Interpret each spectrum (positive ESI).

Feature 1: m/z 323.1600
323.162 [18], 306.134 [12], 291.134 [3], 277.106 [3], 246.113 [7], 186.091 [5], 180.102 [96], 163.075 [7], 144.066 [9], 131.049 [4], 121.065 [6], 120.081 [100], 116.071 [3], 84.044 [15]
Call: Composition C16H23N2O5+; not identified further. Class: Carboxylic acids and derivatives. Confidence 1.00. RT = 677 s.
Peaks: 323.162 precursor | 306.134 C16H20NO5+ (NH3 lost) | 246.113 C14H16NO3+ (C2H7NO2 lost) | 186.091 C12H12NO+ | 180.102 C10H14NO2+ | 163.075 C10H11O2+ | 144.066 C6H10NO3+ | 131.049 C9H7O+ | 121.065 C8H9O+ | 120.081 C8H10N+ | 84.044 C4H6NO+

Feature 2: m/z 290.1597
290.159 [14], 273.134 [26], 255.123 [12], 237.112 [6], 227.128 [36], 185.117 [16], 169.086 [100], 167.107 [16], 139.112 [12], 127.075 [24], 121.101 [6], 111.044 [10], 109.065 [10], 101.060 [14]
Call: Composition C13H24NO6+; not identified further. Confidence 0.99. RT = 677 s.
Peaks: 290.159 precursor | 273.134 C13H21O6+ (NH3 lost) | 255.123 C13H19O5+ (H2O + NH3 lost) | 237.112 C13H17O4+ (2 H2O + NH3 lost) | 227.128 C12H19O4+ (CH5NO2 lost) | 185.117 C10H17O3+ | 169.086 C9H13O3+ | 167.107 C10H15O2+ | 139.112 C9H15O+ | 127.075 C7H11O2+ | 121.101 C9H13+ | 111.044 C6H7O2+ | 109.065 C7H9O+ | 101.060 C5H9O2+

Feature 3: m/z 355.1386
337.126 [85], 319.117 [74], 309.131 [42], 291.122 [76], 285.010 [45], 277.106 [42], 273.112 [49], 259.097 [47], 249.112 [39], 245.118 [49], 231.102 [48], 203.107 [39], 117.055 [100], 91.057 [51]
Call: Likely formula C17H22O8 ([M+H]+, ion C17H23O8+). Confidence 0.97. RT = 678 s.
Peaks: 319.117 C17H19O6+ (2 H2O lost) | 291.122 C16H19O5+ (CH2O2 + H2O lost) | 277.106 C15H17O5+ (C2H6O3 lost) | 273.112 C16H17O4+ (CH6O4 lost) | 259.097 C15H15O4+ (C2H8O4 lost) | 249.112 C14H17O4+ | 245.118 C15H17O3+ | 231.102 C14H15O3+ | 203.107 C13H15O2+ | 117.055 C5H9O3+

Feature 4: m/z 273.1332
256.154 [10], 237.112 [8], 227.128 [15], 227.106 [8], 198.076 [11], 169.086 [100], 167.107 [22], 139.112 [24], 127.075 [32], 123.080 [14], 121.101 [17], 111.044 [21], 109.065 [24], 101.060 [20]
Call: Composition C13H21O6+; not identified further. Confidence 0.97. RT = 678 s.
Peaks: 237.112 C13H17O4+ (2 H2O lost) | 227.128 C12H19O4+ (CH2O2 lost) | 169.086 C9H13O3+ | 167.107 C10H15O2+ | 139.112 C9H15O+ | 127.075 C7H11O2+ | 123.080 C8H11O+ | 121.101 C9H13+ | 111.044 C6H7O2+ | 109.065 C7H9O+ | 101.060 C5H9O2+

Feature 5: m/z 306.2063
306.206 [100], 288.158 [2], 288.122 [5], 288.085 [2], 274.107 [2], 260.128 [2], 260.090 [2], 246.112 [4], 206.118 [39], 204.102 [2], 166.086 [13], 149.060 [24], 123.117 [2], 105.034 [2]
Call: Likely formula C18H27NO3 ([M+H]+, ion C18H28NO3+). Confidence 0.95. RT = 679 s.
Possible structures for C18H27NO3 [M+H]+ (probability): CC1(C)CC(O)CC(C)(C)N1CCOC(=O)c1ccccc1 (in silico) (0.13) | not listed (0.87)
Peaks: 306.206 precursor | 206.118 C12H16NO2+ | 204.102 C12H14NO2+ | 166.086 C9H12NO2+ | 149.060 C9H9O2+ | 123.117 C9H15+ | 105.034 C7H5O+

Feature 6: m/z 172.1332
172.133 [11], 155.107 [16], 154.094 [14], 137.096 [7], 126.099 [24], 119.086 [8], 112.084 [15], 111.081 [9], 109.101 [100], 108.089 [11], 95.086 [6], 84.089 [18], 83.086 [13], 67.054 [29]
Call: Likely formula C9H14O2 ([M+NH4]+, ion C9H18NO2+). Confidence 0.97. RT = 680 s.
Peaks: 172.133 precursor | 155.107 C9H15O2+ (NH3 lost) | 137.096 C9H13O+ (H2O + NH3 lost) | 119.086 C9H11+ (2 H2O + NH3 lost) | 111.081 C7H11O+ (C2H7NO lost) | 109.101 C8H13+ (CH5NO2 lost) | 95.086 C7H11+ (C2H7NO2 lost) | 83.086 C6H11+ (C3H7NO2 lost) | 67.054 C5H7+

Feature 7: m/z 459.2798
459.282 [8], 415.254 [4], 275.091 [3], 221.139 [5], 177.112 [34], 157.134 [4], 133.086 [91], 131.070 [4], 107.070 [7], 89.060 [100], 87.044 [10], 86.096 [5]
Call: Level 3: C20H42O11 | [M+H]+ | decaethylene glycol or isomer | OCCOCCOCCOCCOCCOCCOCCOCCOCCOCCO. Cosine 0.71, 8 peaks. RT = 682 s.
Peaks: 459.282 precursor | 415.254 C18H39O10+ (C2H4O lost) | 221.139 C10H21O5+ | 177.112 C8H17O4+ | 133.086 C6H13O3+ | 131.070 C6H11O3+ | 107.070 C4H11O3+ | 89.060 C4H9O2+ | 87.044 C4H7O2+

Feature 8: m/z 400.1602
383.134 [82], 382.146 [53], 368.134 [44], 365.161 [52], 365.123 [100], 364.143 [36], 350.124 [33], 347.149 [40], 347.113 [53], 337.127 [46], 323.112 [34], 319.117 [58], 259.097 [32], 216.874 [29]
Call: Composition C18H26NO9+; not identified further. Confidence 0.93. RT = 684 s.
Peaks: 383.134 C18H23O9+ (NH3 lost) | 368.134 C17H22NO8+ (CH4O lost) | 365.123 C18H21O8+ (H2O + NH3 lost) | 350.124 C17H20NO7+ (CH6O2 lost) | 347.113 C18H19O7+ (2 H2O + NH3 lost) | 337.127 C17H21O7+ (CH5NO2 lost) | 323.112 C16H19O7+ (C2H7NO2 lost) | 319.117 C17H19O6+ (CH7NO3 lost) | 259.097 C15H15O4+

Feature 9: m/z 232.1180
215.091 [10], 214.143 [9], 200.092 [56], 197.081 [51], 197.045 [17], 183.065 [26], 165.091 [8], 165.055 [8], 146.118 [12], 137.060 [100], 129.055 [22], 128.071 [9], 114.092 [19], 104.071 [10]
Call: Composition C10H18NO5+; not identified further. Confidence 1.00. RT = 685 s.
Peaks: 215.091 C10H15O5+ (NH3 lost) | 200.092 C9H14NO4+ (CH4O lost) | 197.081 C10H13O4+ (H2O + NH3 lost) | 183.065 C9H11O4+ (CH7NO lost) | 165.055 C9H9O3+ (CH9NO2 lost) | 137.060 C8H9O2+ (C2H9NO3 lost) | 129.055 C6H9O3+

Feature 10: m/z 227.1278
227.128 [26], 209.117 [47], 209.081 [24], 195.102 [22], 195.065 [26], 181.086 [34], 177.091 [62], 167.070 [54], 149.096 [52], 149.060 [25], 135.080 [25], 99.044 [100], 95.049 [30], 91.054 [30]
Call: Likely formula C12H18O4 ([M+H]+, ion C12H19O4+). Confidence 0.87. RT = 685 s.
Peaks: 227.128 precursor | 209.117 C12H17O3+ (H2O lost) | 195.102 C11H15O3+ (CH4O lost) | 181.086 C10H13O3+ (C2H6O lost) | 177.091 C11H13O2+ (CH6O2 lost) | 167.070 C9H11O3+ (C3H8O lost) | 149.096 C10H13O+ (C2H6O3 lost) | 149.060 C9H9O2+ (C3H10O2 lost) | 135.080 C9H11O+ (C3H8O3 lost) | 99.044 C5H7O2+ | 95.049 C6H7O+ | 91.054 C7H7+

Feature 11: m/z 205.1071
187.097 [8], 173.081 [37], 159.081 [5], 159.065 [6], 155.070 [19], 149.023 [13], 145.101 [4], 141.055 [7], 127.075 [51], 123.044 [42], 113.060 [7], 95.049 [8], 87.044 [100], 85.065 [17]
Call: Likely formula C9H16O5 ([M+H]+, ion C9H17O5+). Confidence 0.98. RT = 686 s.
Peaks: 187.097 C9H15O4+ (H2O lost) | 173.081 C8H13O4+ (CH4O lost) | 159.065 C7H11O4+ (C2H6O lost) | 155.070 C8H11O3+ (CH6O2 lost) | 141.055 C7H9O3+ (C2H8O2 lost) | 127.075 C7H11O2+ (C2H6O3 lost) | 123.044 C7H7O2+ (C2H10O3 lost) | 113.060 C6H9O2+ (C3H8O3 lost) | 95.049 C6H7O+ | 87.044 C4H7O2+ | 85.065 C5H9O+

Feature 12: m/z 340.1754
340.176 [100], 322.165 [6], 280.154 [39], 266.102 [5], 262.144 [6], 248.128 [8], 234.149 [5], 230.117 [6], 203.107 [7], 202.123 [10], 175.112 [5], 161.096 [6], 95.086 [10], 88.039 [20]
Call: Likely formula C17H25NO6 ([M+H]+, ion C17H26NO6+). Class: Carboxylic acids and derivatives. Confidence 0.78. RT = 687 s.
Peaks: 340.176 precursor | 322.165 C17H24NO5+ (H2O lost) | 280.154 C15H22NO4+ (C2H4O2 lost) | 266.102 C13H16NO5+ (C4H10O lost) | 262.144 C15H20NO3+ (C2H6O3 lost) | 248.128 C14H18NO3+ (C3H8O3 lost) | 234.149 C14H20NO2+ | 230.117 C14H16NO2+ | 203.107 C13H15O2+ | 202.123 C13H16NO+ | 175.112 C12H15O+ | 161.096 C11H13O+ | 95.086 C7H11+ | 88.039 C3H6NO2+

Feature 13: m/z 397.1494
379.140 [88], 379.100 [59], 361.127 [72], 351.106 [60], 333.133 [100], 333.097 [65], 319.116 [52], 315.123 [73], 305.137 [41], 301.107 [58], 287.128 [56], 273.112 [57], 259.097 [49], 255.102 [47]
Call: Likely formula C19H24O9 ([M+H]+, ion C19H25O9+). Confidence 0.97. RT = 687 s.
Peaks: 379.140 C19H23O8+ (H2O lost) | 333.133 C18H21O6+ (CH2O2 + H2O lost) | 333.097 C17H17O7+ (C2H8O2 lost) | 315.123 C18H19O5+ (CH6O4 lost) | 301.107 C17H17O5+ (C2H8O4 lost) | 287.128 C17H19O4+ | 273.112 C16H17O4+ | 259.097 C15H15O4+ | 255.102 C16H15O3+

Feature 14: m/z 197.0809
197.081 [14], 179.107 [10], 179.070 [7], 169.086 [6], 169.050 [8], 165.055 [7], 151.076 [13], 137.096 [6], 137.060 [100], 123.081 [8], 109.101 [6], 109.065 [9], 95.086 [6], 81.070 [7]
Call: Composition C10H13O4+; not identified further. Confidence 1.00. RT = 688 s.
Peaks: 197.081 precursor | 179.070 C10H11O3+ (H2O lost) | 169.086 C9H13O3+ (CO lost) | 169.050 C8H9O4+ (C2H4 lost) | 165.055 C9H9O3+ (CH4O lost) | 151.076 C9H11O2+ (CH2O2 lost) | 137.060 C8H9O2+ (C2H4O2 lost) | 123.081 C8H11O+ (C2H2O3 lost) | 109.101 C8H13+ (C2O4 lost) | 109.065 C7H9O+ (C3H4O3 lost) | 95.086 C7H11+ | 81.070 C6H9+

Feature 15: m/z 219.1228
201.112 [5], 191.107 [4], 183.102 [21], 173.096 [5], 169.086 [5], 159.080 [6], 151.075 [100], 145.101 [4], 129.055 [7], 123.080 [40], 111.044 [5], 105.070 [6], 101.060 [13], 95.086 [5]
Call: Likely formula C10H18O5 ([M+H]+, ion C10H19O5+). Confidence 0.98. RT = 688 s.
Peaks: 201.112 C10H17O4+ (H2O lost) | 183.102 C10H15O3+ (2 H2O lost) | 169.086 C9H13O3+ (CH6O2 lost) | 151.075 C9H11O2+ (CH8O3 lost) | 129.055 C6H9O3+ (C4H10O2 lost) | 123.080 C8H11O+ (C2H8O4 lost) | 111.044 C6H7O2+ | 105.070 C8H9+ | 101.060 C5H9O2+ | 95.086 C7H11+

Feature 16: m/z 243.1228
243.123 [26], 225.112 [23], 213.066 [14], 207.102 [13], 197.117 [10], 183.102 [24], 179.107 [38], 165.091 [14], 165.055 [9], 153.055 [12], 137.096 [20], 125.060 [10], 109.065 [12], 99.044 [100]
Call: Likely formula C12H18O5 ([M+H]+, ion C12H19O5+). Confidence 0.94. RT = 688 s.
Peaks: 243.123 precursor | 225.112 C12H17O4+ (H2O lost) | 207.102 C12H15O3+ (2 H2O lost) | 197.117 C11H17O3+ (CH2O2 lost) | 183.102 C10H15O3+ (C2H4O2 lost) | 179.107 C11H15O2+ (CH2O2 + H2O lost) | 165.091 C10H13O2+ (C2H6O3 lost) | 165.055 C9H9O3+ (C3H10O2 lost) | 153.055 C8H9O3+ (C4H10O2 lost) | 137.096 C9H13O+ | 125.060 C7H9O2+ | 109.065 C7H9O+ | 99.044 C5H7O2+

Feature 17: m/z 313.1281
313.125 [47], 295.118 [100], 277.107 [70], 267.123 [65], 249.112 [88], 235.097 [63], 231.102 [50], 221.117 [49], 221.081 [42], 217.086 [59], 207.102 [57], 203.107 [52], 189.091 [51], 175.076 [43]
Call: Best formula C15H20O7 as [M+H]+; not identified further. RT = 689 s.
Peaks: 313.125 precursor | 295.118 C15H19O6+ (H2O lost) | 277.107 C15H17O5+ (2 H2O lost) | 267.123 C14H19O5+ (CH2O2 lost) | 249.112 C14H17O4+ (CH2O2 + H2O lost) | 235.097 C13H15O4+ (C2H6O3 lost) | 231.102 C14H15O3+ (CH6O4 lost) | 221.117 C13H17O3+ (C2H4O4 lost) | 221.081 C12H13O4+ (C3H8O3 lost) | 217.086 C13H13O3+ (C2H8O4 lost) | 207.102 C12H15O3+ | 203.107 C13H15O2+ | 189.091 C12H13O2+ | 175.076 C11H11O2+

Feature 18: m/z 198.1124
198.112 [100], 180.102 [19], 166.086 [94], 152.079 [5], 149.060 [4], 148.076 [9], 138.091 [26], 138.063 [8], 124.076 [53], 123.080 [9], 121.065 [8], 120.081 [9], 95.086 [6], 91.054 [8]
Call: Composition C10H16NO3+; not identified further. Confidence 1.00. RT = 690 s.
Peaks: 198.112 precursor | 180.102 C10H14NO2+ (H2O lost) | 166.086 C9H12NO2+ (CH4O lost) | 149.060 C9H9O2+ (CH7NO lost) | 148.076 C9H10NO+ (CH6O2 lost) | 138.091 C8H12NO+ (C2H4O2 lost) | 124.076 C7H10NO+ (C3H6O2 lost) | 123.080 C8H11O+ (C2H5NO2 lost) | 121.065 C8H9O+ (C2H7NO2 lost) | 120.081 C8H10N+ (C2H6O3 lost) | 95.086 C7H11+ | 91.054 C7H7+

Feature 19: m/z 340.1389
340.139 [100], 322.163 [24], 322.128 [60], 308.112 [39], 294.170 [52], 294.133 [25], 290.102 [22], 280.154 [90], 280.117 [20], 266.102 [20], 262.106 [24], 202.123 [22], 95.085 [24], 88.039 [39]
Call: Composition C16H22NO7+; not identified further. Confidence 0.99. RT = 691 s.
Peaks: 340.139 precursor | 308.112 C15H18NO6+ (CH4O lost) | 290.102 C15H16NO5+ (CH6O2 lost) | 280.117 C14H18NO5+ (C2H4O2 lost) | 266.102 C13H16NO5+ (C3H6O2 lost) | 202.123 C13H16NO+ | 95.085 C7H11+ | 88.039 C3H6NO2+

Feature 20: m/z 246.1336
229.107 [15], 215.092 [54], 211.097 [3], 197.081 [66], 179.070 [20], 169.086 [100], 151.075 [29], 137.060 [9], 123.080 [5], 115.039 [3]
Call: Composition C11H20NO5+; not identified further. Confidence 1.00. RT = 692 s.
Peaks: 229.107 C11H17O5+ (NH3 lost) | 215.092 C10H15O5+ (CH5N lost) | 197.081 C10H13O4+ (CH7NO lost) | 179.070 C10H11O3+ (CH9NO2 lost) | 169.086 C9H13O3+ (C2H7NO2 lost) | 151.075 C9H11O2+ (C2H9NO3 lost) | 137.060 C8H9O2+ | 123.080 C8H11O+

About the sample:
Listed for the study as a whole: Synechococcus, environmental samples
Acquired on: Q Exactive HF
Preparation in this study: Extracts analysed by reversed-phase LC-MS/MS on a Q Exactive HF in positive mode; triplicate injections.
Sample metadata: method: positive mode LC-MS/MS, Q Exactive HF; material: marine dissolved organic matter
Dataset: DOM Interlab-LCMS 2021 - Lab24
Keywords: InterLab Study, DOM
Repository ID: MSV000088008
